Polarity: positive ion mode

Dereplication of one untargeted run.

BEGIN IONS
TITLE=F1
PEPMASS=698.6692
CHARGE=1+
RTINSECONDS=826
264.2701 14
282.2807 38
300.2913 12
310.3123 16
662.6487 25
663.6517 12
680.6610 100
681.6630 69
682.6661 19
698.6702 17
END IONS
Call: Likely formula C43H87NO5 ([M+H]+, ion C43H88NO5+). Class: Sphingolipids. Confidence 0.98.
Fragment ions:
m/z 698.6702 precursor
m/z 680.6610 C43H86NO4+ (H2O lost)
m/z 662.6487 C43H84NO3+ (2 H2O lost)
m/z 310.3123 C20H40NO+
m/z 300.2913 C18H38NO2+
m/z 282.2807 C18H36NO+
m/z 264.2701 C18H34N+

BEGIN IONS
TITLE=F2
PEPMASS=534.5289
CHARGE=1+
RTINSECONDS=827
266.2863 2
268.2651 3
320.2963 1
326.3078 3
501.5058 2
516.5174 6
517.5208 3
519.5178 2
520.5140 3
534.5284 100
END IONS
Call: Ion formula C35H68NO2+; adduct and structure open. Class: Sphingolipids. Confidence 0.95.
Fragment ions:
m/z 534.5284 precursor
m/z 520.5140 C34H66NO2+ (CH2 lost)
m/z 516.5174 C35H66NO+ (H2O lost)
m/z 326.3078 C20H40NO2+
m/z 320.2963 C21H38NO+
m/z 268.2651 C17H34NO+
m/z 266.2863 C18H36N+

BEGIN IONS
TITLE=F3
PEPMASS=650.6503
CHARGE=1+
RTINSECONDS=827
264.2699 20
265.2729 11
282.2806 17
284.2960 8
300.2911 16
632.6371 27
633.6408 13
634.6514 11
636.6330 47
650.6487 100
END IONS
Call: Cer 18:1;O2/24:0, C42H83NO3, [M+H]+; ceramide by its class-specific fragments.
Fragment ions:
m/z 650.6487 precursor
m/z 636.6330 C41H82NO3+ (CH2 lost)
m/z 632.6371 C42H82NO2+ (H2O lost)
m/z 300.2911 C18H38NO2+
m/z 284.2960 C18H38NO+
m/z 282.2806 C18H36NO+
m/z 264.2699 C18H34N+

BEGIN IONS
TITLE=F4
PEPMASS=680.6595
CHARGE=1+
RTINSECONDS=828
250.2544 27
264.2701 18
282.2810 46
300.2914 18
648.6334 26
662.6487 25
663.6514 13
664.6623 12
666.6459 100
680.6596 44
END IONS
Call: Ion formula C43H86NO4+; adduct and structure open. Class: Sphingolipids. Confidence 0.96.
Fragment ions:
m/z 680.6596 precursor
m/z 666.6459 C42H84NO4+ (CH2 lost)
m/z 662.6487 C43H84NO3+ (H2O lost)
m/z 648.6334 C42H82NO3+ (CH4O lost)
m/z 300.2914 C18H38NO2+
m/z 282.2810 C18H36NO+
m/z 264.2701 C18H34N+
m/z 250.2544 C17H32N+

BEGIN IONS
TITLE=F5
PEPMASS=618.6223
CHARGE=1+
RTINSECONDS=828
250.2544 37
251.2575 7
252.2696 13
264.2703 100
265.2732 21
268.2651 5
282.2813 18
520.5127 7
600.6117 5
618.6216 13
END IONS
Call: Cer 41:1;O2, C41H81NO3, [M+H-H2O]+; ceramide by its class-specific fragments.
Fragment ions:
m/z 618.6216 precursor
m/z 600.6117 C41H78NO+ (H2O lost)
m/z 520.5127 C34H66NO2+ (C7H14 lost)
m/z 282.2813 C18H36NO+
m/z 268.2651 C17H34NO+
m/z 264.2703 C18H34N+
m/z 252.2696 C17H34N+
m/z 250.2544 C17H32N+

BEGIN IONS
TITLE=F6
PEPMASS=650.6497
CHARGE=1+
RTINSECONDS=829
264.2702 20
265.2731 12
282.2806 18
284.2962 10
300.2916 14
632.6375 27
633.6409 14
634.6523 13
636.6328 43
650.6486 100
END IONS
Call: [M+H]+ of Cer 18:1;O2/24:0, C42H83NO3 (rule-based lipid annotation).
Fragment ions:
m/z 650.6486 precursor
m/z 636.6328 C41H82NO3+ (CH2 lost)
m/z 632.6375 C42H82NO2+ (H2O lost)
m/z 300.2916 C18H38NO2+
m/z 284.2962 C18H38NO+
m/z 282.2806 C18H36NO+
m/z 264.2702 C18H34N+

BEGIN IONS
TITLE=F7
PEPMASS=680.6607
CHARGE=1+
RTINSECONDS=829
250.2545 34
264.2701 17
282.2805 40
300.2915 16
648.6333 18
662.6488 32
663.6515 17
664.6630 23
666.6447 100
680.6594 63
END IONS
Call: Ion formula C43H86NO4+; adduct and structure open. Class: Sphingolipids. Confidence 0.96.
Fragment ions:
m/z 680.6594 precursor
m/z 666.6447 C42H84NO4+ (CH2 lost)
m/z 662.6488 C43H84NO3+ (H2O lost)
m/z 648.6333 C42H82NO3+ (CH4O lost)
m/z 300.2915 C18H38NO2+
m/z 282.2805 C18H36NO+
m/z 264.2701 C18H34N+
m/z 250.2545 C17H32N+

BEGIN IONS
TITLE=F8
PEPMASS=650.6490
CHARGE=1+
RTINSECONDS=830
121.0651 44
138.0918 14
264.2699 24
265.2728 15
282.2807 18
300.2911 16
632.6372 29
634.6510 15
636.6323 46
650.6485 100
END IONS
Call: [M+H]+ of Cer 18:1;O2/24:0, C42H83NO3 (rule-based lipid annotation).
Fragment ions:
m/z 650.6485 precursor
m/z 636.6323 C41H82NO3+ (CH2 lost)
m/z 632.6372 C42H82NO2+ (H2O lost)
m/z 300.2911 C18H38NO2+
m/z 282.2807 C18H36NO+
m/z 264.2699 C18H34N+
m/z 138.0918 C8H12NO+
m/z 121.0651 C8H9O+

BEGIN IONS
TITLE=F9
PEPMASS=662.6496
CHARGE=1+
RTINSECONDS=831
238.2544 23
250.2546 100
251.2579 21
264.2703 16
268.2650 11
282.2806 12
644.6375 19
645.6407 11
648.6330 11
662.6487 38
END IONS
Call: Ion formula C43H84NO3+; adduct and structure open. Class: Sphingolipids. Confidence 1.00.
Fragment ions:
m/z 662.6487 precursor
m/z 648.6330 C42H82NO3+ (CH2 lost)
m/z 644.6375 C43H82NO2+ (H2O lost)
m/z 282.2806 C18H36NO+
m/z 268.2650 C17H34NO+
m/z 264.2703 C18H34N+
m/z 250.2546 C17H32N+
m/z 238.2544 C16H32N+

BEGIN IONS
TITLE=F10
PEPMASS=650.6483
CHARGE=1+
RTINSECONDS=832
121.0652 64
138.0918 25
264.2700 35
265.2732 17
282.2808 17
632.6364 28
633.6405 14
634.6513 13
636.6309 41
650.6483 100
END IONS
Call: [M+H]+ of Cer 18:1;O2/24:0, C42H83NO3 (rule-based lipid annotation).
Fragment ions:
m/z 650.6483 precursor
m/z 636.6309 C41H82NO3+ (CH2 lost)
m/z 632.6364 C42H82NO2+ (H2O lost)
m/z 282.2808 C18H36NO+
m/z 264.2700 C18H34N+
m/z 138.0918 C8H12NO+
m/z 121.0652 C8H9O+

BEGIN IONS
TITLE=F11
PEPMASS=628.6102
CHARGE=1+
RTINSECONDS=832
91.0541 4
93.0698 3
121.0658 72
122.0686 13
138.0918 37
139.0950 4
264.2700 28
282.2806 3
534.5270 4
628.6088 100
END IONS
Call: Cer 18:1;O2/24:2, C42H79NO3, [M+H-H2O]+; ceramide by its class-specific fragments. Double-bond positions are not determined.
Fragment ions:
m/z 628.6088 precursor
m/z 534.5270 C35H68NO2+ (C7H10 lost)
m/z 282.2806 C18H36NO+
m/z 264.2700 C18H34N+
m/z 138.0918 C8H12NO+
m/z 121.0658 C8H9O+
m/z 93.0698 C7H9+
m/z 91.0541 C7H7+

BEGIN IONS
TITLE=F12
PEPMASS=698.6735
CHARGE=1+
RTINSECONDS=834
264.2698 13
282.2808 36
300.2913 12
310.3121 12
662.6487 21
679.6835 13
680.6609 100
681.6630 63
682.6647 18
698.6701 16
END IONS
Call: Likely formula C43H87NO5 ([M+H]+, ion C43H88NO5+). Class: Sphingolipids. Confidence 0.98.
Fragment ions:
m/z 698.6701 precursor
m/z 680.6609 C43H86NO4+ (H2O lost)
m/z 662.6487 C43H84NO3+ (2 H2O lost)
m/z 310.3121 C20H40NO+
m/z 300.2913 C18H38NO2+
m/z 282.2808 C18H36NO+
m/z 264.2698 C18H34N+

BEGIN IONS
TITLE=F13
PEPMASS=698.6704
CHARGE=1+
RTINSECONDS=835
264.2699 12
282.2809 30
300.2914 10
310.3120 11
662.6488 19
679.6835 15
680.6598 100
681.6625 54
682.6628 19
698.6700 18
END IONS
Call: Likely formula C43H87NO5 ([M+H]+, ion C43H88NO5+). Class: Sphingolipids. Confidence 0.98.
Fragment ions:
m/z 698.6700 precursor
m/z 680.6598 C43H86NO4+ (H2O lost)
m/z 662.6488 C43H84NO3+ (2 H2O lost)
m/z 310.3120 C20H40NO+
m/z 300.2914 C18H38NO2+
m/z 282.2809 C18H36NO+
m/z 264.2699 C18H34N+

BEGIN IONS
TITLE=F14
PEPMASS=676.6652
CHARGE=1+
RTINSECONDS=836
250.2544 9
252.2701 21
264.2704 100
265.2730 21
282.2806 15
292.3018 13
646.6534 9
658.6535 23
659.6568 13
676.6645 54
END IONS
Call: Cer 18:1;O2/26:1, C44H85NO3, [M+H]+; ceramide by its class-specific fragments.
Fragment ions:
m/z 676.6645 precursor
m/z 658.6535 C44H84NO2+ (H2O lost)
m/z 646.6534 C43H84NO2+ (CH2O lost)
m/z 292.3018 C20H38N+
m/z 282.2806 C18H36NO+
m/z 264.2704 C18H34N+
m/z 252.2701 C17H34N+
m/z 250.2544 C17H32N+

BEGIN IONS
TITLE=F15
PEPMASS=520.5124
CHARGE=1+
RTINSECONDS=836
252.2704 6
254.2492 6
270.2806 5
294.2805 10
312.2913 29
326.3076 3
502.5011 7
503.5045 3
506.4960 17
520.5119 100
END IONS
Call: Ion formula C34H66NO2+; adduct and structure open. Confidence 0.90.
Fragment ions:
m/z 520.5119 precursor
m/z 506.4960 C33H64NO2+ (CH2 lost)
m/z 502.5011 C34H64NO+ (H2O lost)
m/z 326.3076 C20H40NO2+
m/z 312.2913 C19H38NO2+
m/z 294.2805 C19H36NO+
m/z 270.2806 C17H36NO+
m/z 254.2492 C16H32NO+
m/z 252.2704 C17H34N+

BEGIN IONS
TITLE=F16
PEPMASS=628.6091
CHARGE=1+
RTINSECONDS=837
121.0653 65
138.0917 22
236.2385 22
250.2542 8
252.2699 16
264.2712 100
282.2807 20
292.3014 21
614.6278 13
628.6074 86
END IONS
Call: Level 3: Cer 18:1;O2/24:2 | C42H79NO3 | [M+H-H2O]+.
Fragment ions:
m/z 628.6074 precursor
m/z 292.3014 C20H38N+
m/z 282.2807 C18H36NO+
m/z 264.2712 C18H34N+
m/z 252.2699 C17H34N+
m/z 250.2542 C17H32N+
m/z 236.2385 C16H30N+
m/z 138.0917 C8H12NO+
m/z 121.0653 C8H9O+

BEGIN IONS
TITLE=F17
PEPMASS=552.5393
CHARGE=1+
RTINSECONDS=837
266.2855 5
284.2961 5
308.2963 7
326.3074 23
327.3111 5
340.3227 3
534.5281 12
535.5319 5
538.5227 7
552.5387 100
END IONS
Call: Lipid Cer 35:0;O3 (C35H71NO4, [M+H-H2O]+); chains and positions are not fixed. Confidence 0.91.
Fragment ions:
m/z 552.5387 precursor
m/z 538.5227 C34H68NO3+ (CH2 lost)
m/z 534.5281 C35H68NO2+ (H2O lost)
m/z 340.3227 C21H42NO2+
m/z 326.3074 C20H40NO2+
m/z 308.2963 C20H38NO+
m/z 284.2961 C18H38NO+
m/z 266.2855 C18H36N+

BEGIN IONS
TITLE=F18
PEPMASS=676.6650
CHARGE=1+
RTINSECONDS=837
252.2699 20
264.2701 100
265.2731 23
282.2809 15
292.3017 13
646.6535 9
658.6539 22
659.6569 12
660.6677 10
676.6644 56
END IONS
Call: ceramide; Cer 18:1;O2/26:1; C44H85NO3; [M+H]+.
Fragment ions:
m/z 676.6644 precursor
m/z 658.6539 C44H84NO2+ (H2O lost)
m/z 646.6535 C43H84NO2+ (CH2O lost)
m/z 292.3017 C20H38N+
m/z 282.2809 C18H36NO+
m/z 264.2701 C18H34N+
m/z 252.2699 C17H34N+

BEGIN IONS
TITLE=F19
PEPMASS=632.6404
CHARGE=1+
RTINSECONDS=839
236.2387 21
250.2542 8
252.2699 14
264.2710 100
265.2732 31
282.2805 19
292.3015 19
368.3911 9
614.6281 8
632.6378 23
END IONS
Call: Cer 18:1;O2/24:0, C42H83NO3, [M+H-H2O]+; ceramide by its class-specific fragments.
Fragment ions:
m/z 632.6378 precursor
m/z 614.6281 C42H80NO+ (H2O lost)
m/z 368.3911 C24H50NO+
m/z 292.3015 C20H38N+
m/z 282.2805 C18H36NO+
m/z 264.2710 C18H34N+
m/z 252.2699 C17H34N+
m/z 250.2542 C17H32N+
m/z 236.2387 C16H30N+

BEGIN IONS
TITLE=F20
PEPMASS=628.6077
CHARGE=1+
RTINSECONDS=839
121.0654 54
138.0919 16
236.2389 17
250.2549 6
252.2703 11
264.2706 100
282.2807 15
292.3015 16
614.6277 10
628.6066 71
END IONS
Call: Lipid: Cer 18:1;O2/24:2 (C42H79NO3, [M+H-H2O]+).
Fragment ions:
m/z 628.6066 precursor
m/z 292.3015 C20H38N+
m/z 282.2807 C18H36NO+
m/z 264.2706 C18H34N+
m/z 252.2703 C17H34N+
m/z 250.2549 C17H32N+
m/z 236.2389 C16H30N+
m/z 138.0919 C8H12NO+
m/z 121.0654 C8H9O+
